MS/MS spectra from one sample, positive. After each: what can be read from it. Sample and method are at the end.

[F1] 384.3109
- (50.9750) 37
- (51.9416) 37
- (59.0497) 49 C3H7O+
- (60.0813) 170 C3H10N+
- (62.0606) 342 C2H8NO+
- (76.0055) 42
- (81.0699) 45 C6H9+
- (85.0286) 1000 C4H5O2+
- (91.8888) 54
- (95.0855) 63 C7H11+
- (102.9307) 41
- (103.1072) 40
- (119.0861) 61 C9H11+
- (135.1172) 59 C10H15+
- (161.1326) 51 C12H17+
- (178.1156) 48
- (203.1637) 46 C11H23O3+ (C11H19NO lost)
- (231.0823) 46
- (315.8610) 52
- (322.2746) 123 C20H36NO2+ (C2H6O2 lost)
- (352.1420) 47
- (384.3116) 457 precursor
Ion formula C22H42NO4+; adduct and structure open. RT = 289 s

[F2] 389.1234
- (57.0704) 70 C4H9+
- (71.0859) 121 C5H11+
- (149.0237) 738 C8H5O3+
- (159.1172) 19
- (167.0343) 58 C8H7O4+
- (227.1441) 15
- (271.1684) 22
- (313.0709) 39 C17H13O6+ (C3H8O2 lost)
- (335.2370) 35
- (341.0662) 39 C18H13O7+ (C2H8O lost)
- (344.0533) 19
- (353.2481) 66
- (355.2633) 39
- (359.0540) 26
- (359.0765) 564 C18H15O8+ (C2H6 lost)
- (360.0796) 134
- (371.2585) 41
- (374.0999) 169 C19H18O8+•
- (375.1034) 37
- (389.1235) 1000 precursor
Ion C20H21O8+, likely [M+H]+ of C20H20O8; structure open. RT = 239 s

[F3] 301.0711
- (69.0702) 21
- (85.0286) 18
- (93.0700) 22
- (95.0857) 22
- (99.0441) 19
- (107.0857) 39
- (112.0760) 25
- (113.0603) 20
- (119.0860) 19
- (121.1014) 28
- (124.0760) 47
- (133.1018) 21
- (137.0601) 44 C8H9O2+ (C8H4O4 lost)
- (145.0285) 19
- (153.0185) 479 C7H5O4+ (C9H8O2 lost)
- (163.0392) 43 C9H7O3+ (C7H6O3 lost)
- (171.0291) 129 C7H7O5+ (C9H6O lost)
- (177.0550) 727 C10H9O3+ (C6H4O3 lost)
- (179.0342) 97 C9H7O4+ (C7H6O2 lost)
- (180.1022) 142
- (215.0705) 26
- (224.1077) 22
- (249.1854) 110
- (267.1962) 20
- (285.0753) 19
- (286.0478) 172 C15H10O6+•
- (287.0512) 47
- (301.0710) 1000 precursor
Ion formula C16H13O6+; adduct and structure open. RT = 234 s

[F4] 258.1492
- (69.0703) 34
- (73.0123) 24
- (84.0810) 31
- (86.0967) 77 C5H12N+ (C11H8O2 lost)
- (107.0494) 74 C7H7O+ (C9H13NO lost)
- (112.0760) 69 C6H10NO+ (C10H10O lost)
- (117.0066) 21
- (117.0704) 22
- (133.1770) 21
- (135.1172) 46 C10H15+ (C6H5NO2 lost)
- (145.0653) 71 C10H9O+ (C6H11NO lost)
- (152.1072) 58 C9H14NO+ (C7H6O lost)
- (173.0601) 1000 C11H9O2+ (C5H11N lost)
- (174.0635) 126
- (188.8700) 23
- (220.1730) 20
- (241.1438) 25
- (258.1492) 789 precursor
Ion formula C16H20NO2+; adduct and structure open. Class: Piperidines. RT = 238 s

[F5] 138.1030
- (54.0344) 38
- (55.0422) 52
- (56.0500) 428 C3H6N+ (C4H6N2 lost)
- (57.0452) 51 C2H5N2+ (C5H7N lost)
- (58.0292) 63
- (58.0656) 57 C3H8N+ (C4H4N2 lost)
- (68.0498) 35
- (69.0451) 91 C3H5N2+ (C4H7N lost)
- (70.0291) 59
- (70.0654) 37
- (71.0607) 61 C3H7N2+ (C4H5N lost)
- (80.0497) 40
- (81.0449) 156 C4H5N2+ (C3H7N lost)
- (83.0606) 55 C4H7N2+ (C3H5N lost)
- (95.0605) 155 C5H7N2+ (C2H5N lost)
- (96.0557) 204 C4H6N3+ (C3H6 lost)
- (97.0398) 84
- (97.0634) 63
- (97.0762) 251 C5H9N2+ (C2H3N lost)
- (98.0714) 1000 C4H8N3+ (C3H4 lost)
- (99.0554) 110
- (110.0715) 40 C5H8N3+ (C2H4 lost)
- (111.0555) 589
- (111.0919) 43 C6H11N2+ (HCN lost)
- (112.0872) 42 C5H10N3+ (C2H2 lost)
- (121.0763) 77 C7H9N2+ (NH3 lost)
- (122.0715) 521 C6H8N3+ (CH4 lost)
- (138.1030) 638 precursor
Ion formula C7H12N3+; adduct and structure open. RT = 453 s

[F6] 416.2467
- (67.0547) 161 C5H7+
- (71.0859) 120 C5H11+
- (81.0702) 290 C6H9+
- (85.0286) 203 C4H5O2+
- (95.0857) 264 C7H11+
- (97.1013) 181 C7H13+
- (107.0857) 163 C8H11+
- (109.1014) 144 C8H13+
- (111.0443) 124 C6H7O2+
- (122.0274) 380 C3H8NO2S+
- (125.0965) 146 C8H13O+
- (129.0550) 137 C6H9O3+
- (132.0117) 316 C4H6NO2S+
- (135.1172) 142 C10H15+
- (147.0656) 126 C6H11O4+
- (155.1071) 124 C9H15O2+
- (161.1328) 329 C12H17+
- (173.1175) 122 C9H17O3+
- (179.1436) 252 C12H19O+
- (187.0792) 148 C9H15O2S+
- (189.1127) 147 C9H17O4+
- (201.1128) 155 C10H17O4+
- (216.1056) 313 C10H18NO2S+
- (230.1211) 1000 C11H20NO2S+ (C10H18O3 lost)
- (277.2164) 174 C18H29O2+ (C3H9NO3S lost)
- (288.1263) 146 C13H22NO4S+ (C8H16O lost)
- (302.1418) 208 C14H24NO4S+ (C7H14O lost)
- (416.2462) 166 precursor
Best ion formula, uncertain: C21H38NO5S+. RT = 236 s

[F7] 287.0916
- (57.0704) 28
- (69.0703) 29
- (90.9766) 30
- (91.8904) 39
- (95.0856) 34
- (109.0650) 26
- (109.1012) 30
- (119.0858) 25
- (121.0655) 32 C8H9O+ (C8H6O4 lost)
- (123.0807) 29
- (125.0601) 32
- (133.0653) 84 C9H9O+ (C7H6O4 lost)
- (135.0807) 29 C9H11O+ (C7H4O4 lost)
- (135.1174) 32
- (137.0601) 66 C8H9O2+ (C8H6O3 lost)
- (151.0868) 26
- (153.0185) 806 C7H5O4+ (C9H10O lost)
- (154.0215) 51
- (161.0599) 676 C10H9O2+ (C6H6O3 lost)
- (162.0632) 74
- (167.0347) 59
- (171.0292) 151 C7H7O5+ (C9H8 lost)
- (203.0707) 178 C12H11O3+ (C4H4O2 lost)
- (215.0836) 25
- (216.0047) 28
- (237.7405) 25
- (253.1446) 36
- (287.0919) 1000 precursor
Tentative: isosakuranetin (C16H14O5, [M+H]+), COc1ccc(C2CC(=O)c3c(O)cc(O)cc3O2)cc1, or a close isomer. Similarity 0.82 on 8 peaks. RT = 265 s

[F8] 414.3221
- (60.0813) 170 C3H10N+
- (67.0546) 49 C5H7+
- (69.0703) 84 C5H9+
- (71.0860) 43 C5H11+
- (81.0700) 87 C6H9+
- (85.0286) 1000 C4H5O2+
- (86.0317) 60
- (90.9767) 42
- (93.0702) 30
- (95.0856) 109 C7H11+
- (97.1013) 43 C7H13+
- (107.0858) 32
- (109.1014) 103 C8H13+
- (111.0442) 33
- (119.0858) 186 C9H11+
- (121.1014) 62 C9H13+
- (122.1047) 33
- (123.1171) 38
- (129.0553) 31
- (135.0806) 29
- (135.1172) 50 C10H15+
- (144.1023) 87 C7H14NO2+
- (145.0498) 64 C6H9O4+
- (191.1797) 40
- (329.6950) 30
- (339.2680) 37
- (395.3713) 38
- (414.3222) 476 precursor
acylcarnitine; CAR 16:1;O; C23H43NO5; [M+H]+. RT = 276 s

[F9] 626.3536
- (76.0397) 285 C2H6NO2+
- (81.0701) 51 C6H9+
- (85.0652) 45 C5H9O+
- (91.8894) 46
- (95.0856) 51 C7H11+
- (107.0857) 77 C8H11+
- (121.1015) 65 C9H13+
- (133.1014) 46 C10H13+
- (135.1172) 44 C10H15+
- (147.1174) 65 C11H15+
- (149.1330) 97 C11H17+
- (158.0814) 166 C7H12NO3+
- (159.1171) 53 C12H15+
- (161.1326) 97 C12H17+
- (163.1118) 77 C11H15O+
- (163.1482) 44 C12H19+
- (175.1485) 116 C13H19+
- (177.1284) 53 C12H17O+
- (189.1644) 51 C14H21+
- (201.1645) 138 C15H21+
- (215.1799) 95 C16H23+
- (226.1440) 48 C12H20NO3+
- (238.1437) 79 C13H20NO3+
- (321.2584) 179 C24H33+
- (339.2688) 243 C24H35O+
- (414.3009) 1000 C26H40NO3+
- (415.3039) 320
- (432.3108) 125 C26H42NO4+ (C6H10O7 lost)
Ion C32H52NO11+, likely [M+H]+ of C32H51NO11; structure open. RT = 240 s.
Ranked candidates for C32H51NO11 [M+H]+: Glycochenodeoxycholic acid 3-glucuronide, CC(CCC(=O)NCC(=O)O)C1CCC2C3C(O)CC4CC(OC5OC(C(=O)O)C(O)C(O)C5O)CCC4(C)C3CCC12C: 0.17; CC(CCC(=O)NCC(=O)O)C1CCC2C3CCC4CC(OC5OC(C(=O)O)C(O)C(O)C5O)CCC4(C)C3CC(O)C12C (in silico): 0.12; something else: 0.71

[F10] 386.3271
- (54.0822) 30
- (54.9455) 32
- (60.0813) 119 C3H10N+
- (62.0605) 45 C2H8NO+
- (85.0286) 1000 C4H5O2+
- (86.0319) 84
- (99.0440) 43 C5H7O2+
- (109.1013) 48 C8H13+
- (134.8303) 35
- (135.1173) 48 C10H15+
- (223.7974) 44
- (230.1921) 38
- (272.0049) 38
- (316.7990) 42
- (363.0917) 46
- (386.3265) 408 precursor
Ion formula C22H44NO4+; adduct and structure open. Class: Fatty Acyls. RT = 296 s

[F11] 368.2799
- (55.0548) 46 C4H7+
- (60.0813) 155 C3H10N+
- (69.0703) 46 C5H9+
- (81.0701) 38
- (85.0286) 1000 C4H5O2+
- (86.0319) 47
- (87.8767) 25
- (95.0856) 48 C7H11+
- (107.0854) 27
- (109.1014) 57 C8H13+
- (119.0859) 32
- (121.1016) 25
- (123.1172) 33
- (144.1023) 43 C7H14NO2+
- (147.1171) 35
- (150.0884) 21
- (151.1122) 43 C10H15O+
- (151.1736) 26
- (189.1645) 66 C14H21+ (C7H17NO4 lost)
- (197.0817) 180 C10H13O4+ (C11H25N lost)
- (207.1747) 43 C14H23O+ (C7H15NO3 lost)
- (235.0967) 29
- (287.1065) 24
- (299.2390) 24
- (305.8599) 22
- (316.9626) 25
- (319.8290) 25
- (368.2800) 519 precursor
Ion formula C21H38NO4+; adduct and structure open. RT = 266 s

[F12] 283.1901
- (51.9453) 83
- (57.0704) 89 C4H9+
- (72.0221) 97
- (73.0287) 100 C3H5O2+
- (81.0701) 182 C6H9+
- (89.0597) 120
- (95.0857) 164 C7H11+ (C9H16O4 lost)
- (107.0859) 152 C8H11+ (C8H16O4 lost)
- (109.1014) 95 C8H13+ (C8H14O4 lost)
- (121.1016) 173 C9H13+ (C7H14O4 lost)
- (125.0599) 162 C7H9O2+ (C9H18O2 lost)
- (138.9011) 95
- (167.1067) 109 C10H15O2+ (C6H12O2 lost)
- (193.8902) 87
- (237.1853) 513 C15H25O2+ (CH2O2 lost)
- (265.1433) 127
- (265.1800) 1000 C16H25O3+ (H2O lost)
- (266.1837) 177
Ion C16H27O4+, likely [M+H]+ of C16H26O4; structure open. RT = 264 s

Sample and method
Species: Homo sapiens
Acquired on: Q Exactive
Study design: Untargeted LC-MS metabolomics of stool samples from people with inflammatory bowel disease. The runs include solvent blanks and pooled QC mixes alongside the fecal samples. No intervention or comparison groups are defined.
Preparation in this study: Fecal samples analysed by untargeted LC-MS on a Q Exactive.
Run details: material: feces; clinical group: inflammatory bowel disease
Project: IBD Stool Samples Metabolomics
Accession: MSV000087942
